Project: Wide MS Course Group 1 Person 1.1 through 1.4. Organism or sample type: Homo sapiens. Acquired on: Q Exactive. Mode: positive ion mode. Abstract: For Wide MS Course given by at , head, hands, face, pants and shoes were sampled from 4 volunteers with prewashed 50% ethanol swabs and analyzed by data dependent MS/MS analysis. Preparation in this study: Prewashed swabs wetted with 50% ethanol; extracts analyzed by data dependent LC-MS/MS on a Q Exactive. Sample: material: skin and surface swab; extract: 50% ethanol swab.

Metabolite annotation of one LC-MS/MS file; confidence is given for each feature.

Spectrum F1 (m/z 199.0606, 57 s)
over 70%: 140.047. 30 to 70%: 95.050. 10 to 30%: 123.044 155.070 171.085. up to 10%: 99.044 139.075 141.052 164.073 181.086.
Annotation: Formula C9H10O5, ion [M+H]+. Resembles Syringic acid (COc1cc(C(=O)O)cc(OC)c1O) but not peak for peak; possibly an isomer.
Assigned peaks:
  m/z 155.070 C8H11O3+ (CO2 lost)
  m/z 140.047 C7H8O3+•
  m/z 123.044 C7H7O2+ (C2H4O3 lost)
  m/z 95.050 C6H7O+

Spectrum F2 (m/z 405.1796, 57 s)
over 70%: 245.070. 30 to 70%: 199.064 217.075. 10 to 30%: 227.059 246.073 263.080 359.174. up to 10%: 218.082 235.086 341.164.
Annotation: No annotation.

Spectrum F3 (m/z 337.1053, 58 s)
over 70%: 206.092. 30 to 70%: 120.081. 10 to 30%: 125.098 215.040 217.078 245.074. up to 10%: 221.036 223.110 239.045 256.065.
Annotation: Unassigned.

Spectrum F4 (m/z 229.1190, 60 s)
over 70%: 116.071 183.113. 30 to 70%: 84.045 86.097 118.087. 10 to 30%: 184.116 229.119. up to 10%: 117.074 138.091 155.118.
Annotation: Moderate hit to Pyroglutamylvaline, OC(=O)C(NC(=O)C1CCC(=O)N1)C(C)C; C10H16N2O4 as [M+H]+. The formula is firmer than the structure. (Carboxylic acids and derivatives).
Assigned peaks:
  m/z 229.119 precursor
  m/z 183.113 C9H15N2O2+ (CH2O2 lost)
  m/z 155.118 C8H15N2O+ (C2H2O3 lost)
  m/z 138.091 C8H12NO+ (C2H5NO3 lost)
  m/z 118.087 C5H12NO2+
  m/z 116.071 C5H10NO2+
  m/z 86.097 C5H12N+
  m/z 84.045 C4H6NO+

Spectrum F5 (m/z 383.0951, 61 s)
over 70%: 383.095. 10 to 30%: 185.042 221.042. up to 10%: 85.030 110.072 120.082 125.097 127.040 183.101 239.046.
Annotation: Not annotated.

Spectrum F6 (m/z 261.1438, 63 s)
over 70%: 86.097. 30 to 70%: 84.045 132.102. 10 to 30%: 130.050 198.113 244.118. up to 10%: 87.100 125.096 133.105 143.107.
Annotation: gamma-Glutamylleucine, C11H20N2O5, [M+H]+, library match (level 2). SMILES CC(C)CC(NC(=O)CCC(N)C(=O)O)C(=O)O A positional isomer or stereoisomer could give the same spectrum.
Assigned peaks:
  m/z 244.118 C11H18NO5+ (NH3 lost)
  m/z 198.113 C10H16NO3+ (CH5NO2 lost)
  m/z 132.102 C6H14NO2+
  m/z 130.050 C5H8NO3+
  m/z 86.097 C5H12N+
  m/z 84.045 C4H6NO+

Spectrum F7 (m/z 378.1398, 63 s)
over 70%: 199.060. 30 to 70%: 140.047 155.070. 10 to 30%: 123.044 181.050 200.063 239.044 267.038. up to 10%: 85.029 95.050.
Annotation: [M+NH4]+ of C15H20O10: Glucosyringic acid, COc1cc(C(=O)O)cc(OC)c1OC1OC(CO)C(O)C(O)C1O, or an isomer much like it. Class: Tannins.
Structure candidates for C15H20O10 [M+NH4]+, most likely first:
  Glucosyringic acid, COc1cc(C(=O)O)cc(OC)c1OC1OC(CO)C(O)C(O)C1O: 40%
  Benzoic acid + 1O, 2MeO, O-Hex, COc1cc(C(=O)OC2OC(CO)C(O)C(O)C2O)cc(OC)c1O: 12%
  none of these: 48%
Assigned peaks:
  m/z 199.060 C9H11O5+
  m/z 181.050 C9H9O4+
  m/z 155.070 C8H11O3+
  m/z 140.047 C7H8O3+•
  m/z 123.044 C7H7O2+
  m/z 95.050 C6H7O+
  m/z 85.029 C4H5O2+

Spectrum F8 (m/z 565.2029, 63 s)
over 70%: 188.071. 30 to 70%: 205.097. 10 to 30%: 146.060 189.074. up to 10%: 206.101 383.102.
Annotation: Unknown.

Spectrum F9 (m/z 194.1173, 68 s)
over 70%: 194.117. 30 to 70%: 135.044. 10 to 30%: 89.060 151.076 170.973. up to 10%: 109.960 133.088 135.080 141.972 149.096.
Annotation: The ion is C11H16NO2+.
Assigned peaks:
  m/z 194.117 precursor
  m/z 151.076 C9H11O2+ (C2H5N lost)
  m/z 149.096 C10H13O+ (CH3NO lost)
  m/z 135.080 C9H11O+ (C2H5NO lost)
  m/z 135.044 C8H7O2+ (C3H9N lost)

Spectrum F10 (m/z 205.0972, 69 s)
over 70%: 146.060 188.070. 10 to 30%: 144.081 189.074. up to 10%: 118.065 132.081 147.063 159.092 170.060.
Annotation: Tryptophan, C11H12N2O2, [M+H]+, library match (level 2). SMILES NC(Cc1c[nH]c2ccccc12)C(=O)O The isomer O=C(O)CNCc1c[nH]c2ccccc12 fits about as well. Compound class: Indoles and derivatives.
Assigned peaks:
  m/z 188.070 C11H10NO2+ (NH3 lost)
  m/z 170.060 C11H8NO+ (H2O + NH3 lost)
  m/z 159.092 C10H11N2+ (CH2O2 lost)
  m/z 146.060 C9H8NO+ (C2H5NO lost)
  m/z 144.081 C10H10N+ (CH3NO2 lost)
  m/z 132.081 C9H10N+ (C2H3NO2 lost)
  m/z 118.065 C8H8N+ (C3H5NO2 lost)

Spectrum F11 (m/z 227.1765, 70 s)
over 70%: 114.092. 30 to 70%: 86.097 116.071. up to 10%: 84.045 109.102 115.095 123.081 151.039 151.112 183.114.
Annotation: The ion is C12H23N2O2+. Class: Carboxylic acids and derivatives.
Assigned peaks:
  m/z 183.114 C9H15N2O2+ (C3H8 lost)
  m/z 151.112 C10H15O+ (C2H8N2O lost)
  m/z 123.081 C8H11O+
  m/z 116.071 C5H10NO2+
  m/z 114.092 C6H12NO+
  m/z 109.102 C8H13+
  m/z 86.097 C5H12N+

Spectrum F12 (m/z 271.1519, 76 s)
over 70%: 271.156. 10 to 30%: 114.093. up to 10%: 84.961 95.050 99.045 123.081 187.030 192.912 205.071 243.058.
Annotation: Unassigned.

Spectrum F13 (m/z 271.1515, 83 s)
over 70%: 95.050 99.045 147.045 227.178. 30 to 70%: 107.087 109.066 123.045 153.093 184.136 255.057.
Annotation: Not annotated.

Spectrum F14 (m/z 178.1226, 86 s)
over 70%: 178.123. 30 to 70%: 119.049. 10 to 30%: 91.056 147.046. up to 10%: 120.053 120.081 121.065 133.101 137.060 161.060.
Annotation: The ion is C11H16NO+.
Structure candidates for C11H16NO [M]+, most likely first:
  trimethyl(phenacyl)azanium, C[N+](C)(C)CC(=O)c1ccccc1: 15%
  [(E)-2-(4-hydroxyphenyl)ethenyl]-trimethylazanium, C[N+](C)(C)C=Cc1ccc(O)cc1: 5%
  trimethyl-(4-methylbenzoyl)azanium, Cc1ccc(C(=O)[N+](C)(C)C)cc1: 3%
  none of these: 77%
Assigned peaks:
  m/z 178.123 precursor
  m/z 133.101 C10H13+ (CH3NO lost)
  m/z 121.065 C8H9O+ (C3H7N lost)
  m/z 120.081 C8H10N+ (C3H6O lost)
  m/z 119.049 C8H7O+ (C3H9N lost)

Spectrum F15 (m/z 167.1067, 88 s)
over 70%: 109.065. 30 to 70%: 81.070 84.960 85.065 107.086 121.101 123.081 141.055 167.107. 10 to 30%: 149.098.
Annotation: Likely formula C10H14O2 ([M+H]+, ion C10H15O2+).
Assigned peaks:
  m/z 167.107 precursor
  m/z 123.081 C8H11O+ (C2H4O lost)
  m/z 121.101 C9H13+ (CH2O2 lost)
  m/z 109.065 C7H9O+ (C3H6O lost)
  m/z 107.086 C8H11+ (C2H4O2 lost)
  m/z 85.065 C5H9O+ (C5H6O lost)
  m/z 81.070 C6H9+ (C4H6O2 lost)

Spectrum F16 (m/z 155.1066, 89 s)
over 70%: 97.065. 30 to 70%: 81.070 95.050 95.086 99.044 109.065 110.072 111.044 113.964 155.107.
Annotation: The ion is C9H15O2+.
Assigned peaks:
  m/z 155.107 precursor
  m/z 111.044 C6H7O2+ (C3H8 lost)
  m/z 109.065 C7H9O+ (C2H6O lost)
  m/z 99.044 C5H7O2+ (C4H8 lost)
  m/z 97.065 C6H9O+ (C3H6O lost)
  m/z 95.086 C7H11+ (C2H4O2 lost)
  m/z 95.050 C6H7O+ (C3H8O lost)
  m/z 81.070 C6H9+ (C3H6O2 lost)

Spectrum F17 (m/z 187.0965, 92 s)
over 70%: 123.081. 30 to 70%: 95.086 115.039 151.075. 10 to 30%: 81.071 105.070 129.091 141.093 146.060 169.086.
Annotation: The ion is C9H15O4+.
Assigned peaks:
  m/z 169.086 C9H13O3+ (H2O lost)
  m/z 151.075 C9H11O2+ (2 H2O lost)
  m/z 129.091 C7H13O2+ (C2H2O2 lost)
  m/z 123.081 C8H11O+ (CH2O2 + H2O lost)
  m/z 115.039 C5H7O3+ (C4H8O lost)
  m/z 105.070 C8H9+ (CH6O4 lost)
  m/z 95.086 C7H11+ (C2H4O4 lost)
  m/z 81.071 C6H9+

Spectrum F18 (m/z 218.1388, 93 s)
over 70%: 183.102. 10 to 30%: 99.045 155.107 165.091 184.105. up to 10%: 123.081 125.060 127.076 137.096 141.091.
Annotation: Likely formula C10H16O4 ([M+NH4]+, ion C10H20NO4+).
Structure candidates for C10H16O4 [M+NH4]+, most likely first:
  6,9-dioxo-decanoic acid, CC(=O)CCC(=O)CCCCC(=O)O: 18%
  none of these: 82%
Assigned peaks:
  m/z 183.102 C10H15O3+ (H2O + NH3 lost)
  m/z 165.091 C10H13O2+ (2 H2O + NH3 lost)
  m/z 155.107 C9H15O2+ (CH5NO2 lost)
  m/z 141.091 C8H13O2+ (C2H7NO2 lost)
  m/z 137.096 C9H13O+ (CH7NO3 lost)
  m/z 127.076 C7H11O2+ (C3H9NO2 lost)
  m/z 125.060 C7H9O2+ (C3H11NO2 lost)
  m/z 123.081 C8H11O+ (C2H9NO3 lost)
  m/z 99.045 C5H7O2+

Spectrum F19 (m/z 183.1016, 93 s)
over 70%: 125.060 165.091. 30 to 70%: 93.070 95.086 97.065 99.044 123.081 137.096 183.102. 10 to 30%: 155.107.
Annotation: The ion is C10H15O3+.
Assigned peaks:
  m/z 183.102 precursor
  m/z 165.091 C10H13O2+ (H2O lost)
  m/z 155.107 C9H15O2+ (CO lost)
  m/z 137.096 C9H13O+ (CH2O2 lost)
  m/z 125.060 C7H9O2+ (C3H6O lost)
  m/z 123.081 C8H11O+ (C2H4O2 lost)
  m/z 99.044 C5H7O2+ (C5H8O lost)
  m/z 97.065 C6H9O+ (C4H6O2 lost)
  m/z 95.086 C7H11+ (C3H4O3 lost)
  m/z 93.070 C7H9+ (C3H6O3 lost)

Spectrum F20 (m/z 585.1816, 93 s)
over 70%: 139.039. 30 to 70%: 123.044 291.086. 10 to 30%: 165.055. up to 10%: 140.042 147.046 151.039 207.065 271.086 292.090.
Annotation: The ion is C26H33O15+. Class: Flavonoids.
Assigned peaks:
  m/z 291.086 C15H15O6+
  m/z 207.065 C11H11O4+
  m/z 165.055 C9H9O3+
  m/z 151.039 C8H7O3+
  m/z 139.039 C7H7O3+
  m/z 123.044 C7H7O2+

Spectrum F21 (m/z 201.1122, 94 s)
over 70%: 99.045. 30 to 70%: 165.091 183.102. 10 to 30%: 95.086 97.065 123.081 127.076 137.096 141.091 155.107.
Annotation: Likely formula C10H16O4 ([M+H]+, ion C10H17O4+).
Structure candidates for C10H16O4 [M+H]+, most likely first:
  6,9-dioxo-decanoic acid, CC(=O)CCC(=O)CCCCC(=O)O: 31%
  none of these: 69%
Assigned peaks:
  m/z 183.102 C10H15O3+ (H2O lost)
  m/z 165.091 C10H13O2+ (2 H2O lost)
  m/z 155.107 C9H15O2+ (CH2O2 lost)
  m/z 141.091 C8H13O2+ (C2H4O2 lost)
  m/z 137.096 C9H13O+ (CH2O2 + H2O lost)
  m/z 127.076 C7H11O2+ (C3H6O2 lost)
  m/z 123.081 C8H11O+ (C2H6O3 lost)
  m/z 99.045 C5H7O2+
  m/z 97.065 C6H9O+
  m/z 95.086 C7H11+

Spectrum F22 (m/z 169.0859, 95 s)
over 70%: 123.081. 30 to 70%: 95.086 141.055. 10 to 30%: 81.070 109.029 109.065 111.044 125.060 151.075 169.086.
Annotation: The ion is C9H13O3+.
Assigned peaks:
  m/z 169.086 precursor
  m/z 151.075 C9H11O2+ (H2O lost)
  m/z 141.055 C7H9O3+ (C2H4 lost)
  m/z 125.060 C7H9O2+ (C2H4O lost)
  m/z 123.081 C8H11O+ (CH2O2 lost)
  m/z 111.044 C6H7O2+ (C3H6O lost)
  m/z 109.065 C7H9O+ (C2H4O2 lost)
  m/z 109.029 C6H5O2+ (C3H8O lost)
  m/z 95.086 C7H11+ (C2H2O3 lost)
  m/z 81.070 C6H9+ (C3H4O3 lost)

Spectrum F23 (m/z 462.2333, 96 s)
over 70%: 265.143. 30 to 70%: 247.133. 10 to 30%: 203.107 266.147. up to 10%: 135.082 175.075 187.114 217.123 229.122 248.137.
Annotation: Likely formula C21H32O10 ([M+NH4]+, ion C21H36NO10+).
Structure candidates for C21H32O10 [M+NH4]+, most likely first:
  dihydrophaseic acid 4-O-glucoside, CC(C=CC1(O)C2(C)COC1(C)CC(OC1OC(CO)C(O)C(O)C1O)C2)=CC(=O)O: 28%
  CC1C2(OC3OC(CO)C(O)C(O)C3O)CC34CC(=O)OC3(CC(O)C4C)C1(C)CO2: 5%
  none of these: 67%
Assigned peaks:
  m/z 265.143 C15H21O4+
  m/z 247.133 C15H19O3+
  m/z 229.122 C15H17O2+
  m/z 217.123 C14H17O2+
  m/z 203.107 C13H15O2+
  m/z 175.075 C11H11O2+

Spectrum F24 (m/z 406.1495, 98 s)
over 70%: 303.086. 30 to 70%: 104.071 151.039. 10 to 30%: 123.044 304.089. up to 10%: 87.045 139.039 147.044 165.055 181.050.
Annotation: Likely formula C20H23NO8 ([M+H]+, ion C20H24NO8+). Class: Flavonoids.
Structure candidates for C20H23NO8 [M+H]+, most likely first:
  O=C(O)CCCNCc1c(O)cc(O)c2c1OC(c1ccc(O)c(O)c1)C(O)C2 (in silico): 20%
  none of these: 80%
Assigned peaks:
  m/z 303.086 C16H15O6+
  m/z 181.050 C9H9O4+
  m/z 165.055 C9H9O3+
  m/z 151.039 C8H7O3+
  m/z 147.044 C9H7O2+
  m/z 139.039 C7H7O3+
  m/z 123.044 C7H7O2+
  m/z 104.071 C4H10NO2+
  m/z 87.045 C4H7O2+

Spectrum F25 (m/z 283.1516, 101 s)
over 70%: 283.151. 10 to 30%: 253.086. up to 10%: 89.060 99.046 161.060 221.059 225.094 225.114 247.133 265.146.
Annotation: Unknown.

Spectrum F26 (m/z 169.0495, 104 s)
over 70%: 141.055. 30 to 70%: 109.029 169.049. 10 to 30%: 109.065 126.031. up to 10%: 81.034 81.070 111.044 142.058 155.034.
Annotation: The ion is C8H9O4+.
Assigned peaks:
  m/z 169.049 precursor
  m/z 155.034 C7H7O4+ (CH2 lost)
  m/z 141.055 C7H9O3+ (CO lost)
  m/z 126.031 C6H6O3+•
  m/z 111.044 C6H7O2+ (C2H2O2 lost)
  m/z 109.029 C6H5O2+ (C2H4O2 lost)
  m/z 81.070 C6H9+ (C2O4 lost)
  m/z 81.034 C5H5O+ (C3H4O3 lost)

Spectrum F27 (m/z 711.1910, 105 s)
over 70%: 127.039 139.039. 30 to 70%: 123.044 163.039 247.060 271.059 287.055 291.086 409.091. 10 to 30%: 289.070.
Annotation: Likely formula C35H34O16 ([M+H]+, ion C35H35O16+). Class: Flavonoids.
Structure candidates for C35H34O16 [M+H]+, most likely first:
  Oc1cc(O)c2c(c1)OC(c1ccc(O)c(O)c1)C(OC1OCC(O)C(O)C1O)C2c1c(O)cc(O)c2c1OC(c1ccc(O)c(O)c1)C(O)C2 (in silico): 16%
  Oc1cc(O)c2c(c1)OC(c1ccc(O)c(O)c1)C(O)C2c1c(OC2OCC(O)C(O)C2O)cc(O)c2c1OC(c1ccc(O)c(O)c1)C(O)C2: 6%
  none of these: 78%
Assigned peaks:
  m/z 409.091 C22H17O8+
  m/z 291.086 C15H15O6+
  m/z 289.070 C15H13O6+
  m/z 287.055 C15H11O6+
  m/z 271.059 C15H11O5+
  m/z 247.060 C13H11O5+
  m/z 163.039 C9H7O3+
  m/z 139.039 C7H7O3+
  m/z 127.039 C6H7O3+
  m/z 123.044 C7H7O2+

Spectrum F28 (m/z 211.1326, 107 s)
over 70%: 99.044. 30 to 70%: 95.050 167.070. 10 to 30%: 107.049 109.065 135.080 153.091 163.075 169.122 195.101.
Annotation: The ion is C12H19O3+.
Assigned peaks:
  m/z 195.101 C11H15O3+ (CH4 lost)
  m/z 169.122 C10H17O2+ (C2H2O lost)
  m/z 167.070 C9H11O3+ (C3H8 lost)
  m/z 163.075 C10H11O2+ (C2H8O lost)
  m/z 153.091 C9H13O2+ (C3H6O lost)
  m/z 135.080 C9H11O+ (C3H8O2 lost)
  m/z 109.065 C7H9O+
  m/z 107.049 C7H7O+
  m/z 99.044 C5H7O2+
  m/z 95.050 C6H7O+

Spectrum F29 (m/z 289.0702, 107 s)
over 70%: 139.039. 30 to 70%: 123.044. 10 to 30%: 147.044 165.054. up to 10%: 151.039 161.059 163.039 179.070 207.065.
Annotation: The ion is C15H13O6+.
Assigned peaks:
  m/z 207.065 C11H11O4+ (C4H2O2 lost)
  m/z 165.054 C9H9O3+
  m/z 161.059 C10H9O2+
  m/z 147.044 C9H7O2+
  m/z 139.039 C7H7O3+
  m/z 123.044 C7H7O2+

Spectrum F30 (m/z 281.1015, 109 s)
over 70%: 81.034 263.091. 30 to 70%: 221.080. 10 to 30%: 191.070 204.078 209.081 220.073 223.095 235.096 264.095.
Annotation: The ion is C14H17O6+.
Assigned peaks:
  m/z 263.091 C14H15O5+ (H2O lost)
  m/z 235.096 C13H15O4+ (CH2O2 lost)
  m/z 221.080 C12H13O4+ (C2H4O2 lost)
  m/z 220.073 C12H12O4+•
  m/z 209.081 C11H13O4+ (C3H4O2 lost)
  m/z 204.078 C12H12O3+•
  m/z 191.070 C11H11O3+ (C3H6O3 lost)
  m/z 81.034 C5H5O+

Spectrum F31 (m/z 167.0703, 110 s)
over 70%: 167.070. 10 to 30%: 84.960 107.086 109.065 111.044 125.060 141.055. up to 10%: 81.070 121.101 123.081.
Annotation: The ion is C9H11O3+.
Assigned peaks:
  m/z 167.070 precursor
  m/z 141.055 C7H9O3+ (C2H2 lost)
  m/z 125.060 C7H9O2+ (C2H2O lost)
  m/z 123.081 C8H11O+ (CO2 lost)
  m/z 111.044 C6H7O2+ (C3H4O lost)
  m/z 109.065 C7H9O+ (C2H2O2 lost)
  m/z 81.070 C6H9+ (C3H2O3 lost)

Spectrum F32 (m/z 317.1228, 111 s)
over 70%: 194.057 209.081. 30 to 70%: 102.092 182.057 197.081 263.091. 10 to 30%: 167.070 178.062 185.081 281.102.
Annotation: Likely formula C14H20O8 ([M+H]+, ion C14H21O8+).
Assigned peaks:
  m/z 281.102 C14H17O6+ (2 H2O lost)
  m/z 263.091 C14H15O5+ (3 H2O lost)
  m/z 209.081 C11H13O4+
  m/z 197.081 C10H13O4+
  m/z 194.057 C10H10O4+•
  m/z 185.081 C9H13O4+
  m/z 182.057 C9H10O4+•
  m/z 178.062 C10H10O3+•
  m/z 167.070 C9H11O3+

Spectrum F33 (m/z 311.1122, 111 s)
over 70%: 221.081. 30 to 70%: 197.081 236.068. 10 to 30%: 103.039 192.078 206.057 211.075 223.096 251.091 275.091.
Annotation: The ion is C15H19O7+.
Assigned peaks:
  m/z 275.091 C15H15O5+ (2 H2O lost)
  m/z 251.091 C13H15O5+ (C2H4O2 lost)
  m/z 236.068 C12H12O5+•
  m/z 223.096 C12H15O4+ (C3H4O3 lost)
  m/z 221.081 C12H13O4+ (C3H6O3 lost)
  m/z 211.075 C14H11O2+
  m/z 206.057 C11H10O4+•
  m/z 197.081 C10H13O4+
  m/z 192.078 C11H12O3+•
  m/z 103.039 C4H7O3+

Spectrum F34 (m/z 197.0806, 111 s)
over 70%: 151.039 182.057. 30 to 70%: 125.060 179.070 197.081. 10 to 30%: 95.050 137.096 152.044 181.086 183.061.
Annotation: The ion is C10H13O4+.
Assigned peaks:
  m/z 197.081 precursor
  m/z 182.057 C9H10O4+•
  m/z 179.070 C10H11O3+ (H2O lost)
  m/z 151.039 C8H7O3+ (C2H6O lost)
  m/z 125.060 C7H9O2+ (C3H4O2 lost)
  m/z 95.050 C6H7O+

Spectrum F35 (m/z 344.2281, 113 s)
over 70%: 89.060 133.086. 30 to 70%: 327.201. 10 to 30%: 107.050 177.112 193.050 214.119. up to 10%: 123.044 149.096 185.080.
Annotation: [M+NH4]+ of C14H30O8: heptaethylene glycol, OCCOCCOCCOCCOCCOCCOCCO.
Structure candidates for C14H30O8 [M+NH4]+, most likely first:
  heptaethylene glycol, OCCOCCOCCOCCOCCOCCOCCO: 91%
  none of these: 9%
Assigned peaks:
  m/z 327.201 C14H31O8+ (NH3 lost)
  m/z 185.080 C9H13O4+
  m/z 177.112 C8H17O4+
  m/z 149.096 C10H13O+
  m/z 133.086 C6H13O3+
  m/z 123.044 C7H7O2+
  m/z 107.050 C7H7O+
  m/z 89.060 C4H9O2+

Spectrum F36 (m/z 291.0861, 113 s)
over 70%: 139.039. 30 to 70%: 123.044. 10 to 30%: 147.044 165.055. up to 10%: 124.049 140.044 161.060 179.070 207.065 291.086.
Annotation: epicatechin, C15H14O6, [M+H]+, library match (level 2). SMILES Oc1cc(O)c2c(c1)OC(c1ccc(O)c(O)c1)C(O)C2 The isomer 3`,4,4`,5,7-Pentahydroxyflavan (Oc1cc(O)c2c(c1)OC(c1ccc(O)c(O)c1)CC2O) fits about as well.
Assigned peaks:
  m/z 291.086 precursor
  m/z 207.065 C11H11O4+ (C4H4O2 lost)
  m/z 179.070 C10H11O3+
  m/z 165.055 C9H9O3+
  m/z 161.060 C10H9O2+
  m/z 147.044 C9H7O2+
  m/z 139.039 C7H7O3+
  m/z 123.044 C7H7O2+

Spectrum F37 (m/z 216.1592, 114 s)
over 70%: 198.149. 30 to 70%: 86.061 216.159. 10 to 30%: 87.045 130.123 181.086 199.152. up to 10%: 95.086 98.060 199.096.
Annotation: Likely formula C11H21NO3 ([M+H]+, ion C11H22NO3+).
Assigned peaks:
  m/z 216.159 precursor
  m/z 198.149 C11H20NO2+ (H2O lost)
  m/z 130.123 C7H16NO+ (C4H6O2 lost)
  m/z 98.060 C5H8NO+
  m/z 95.086 C7H11+
  m/z 87.045 C4H7O2+
  m/z 86.061 C4H8NO+

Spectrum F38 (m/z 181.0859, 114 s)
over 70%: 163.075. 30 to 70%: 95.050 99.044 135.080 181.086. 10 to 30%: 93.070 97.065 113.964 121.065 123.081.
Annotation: The ion is C10H13O3+.
Assigned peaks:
  m/z 181.086 precursor
  m/z 163.075 C10H11O2+ (H2O lost)
  m/z 135.080 C9H11O+ (CH2O2 lost)
  m/z 123.081 C8H11O+ (C2H2O2 lost)
  m/z 121.065 C8H9O+ (C2H4O2 lost)
  m/z 99.044 C5H7O2+ (C5H6O lost)
  m/z 97.065 C6H9O+ (C4H4O2 lost)
  m/z 95.050 C6H7O+ (C4H6O2 lost)
  m/z 93.070 C7H9+ (C3H4O3 lost)
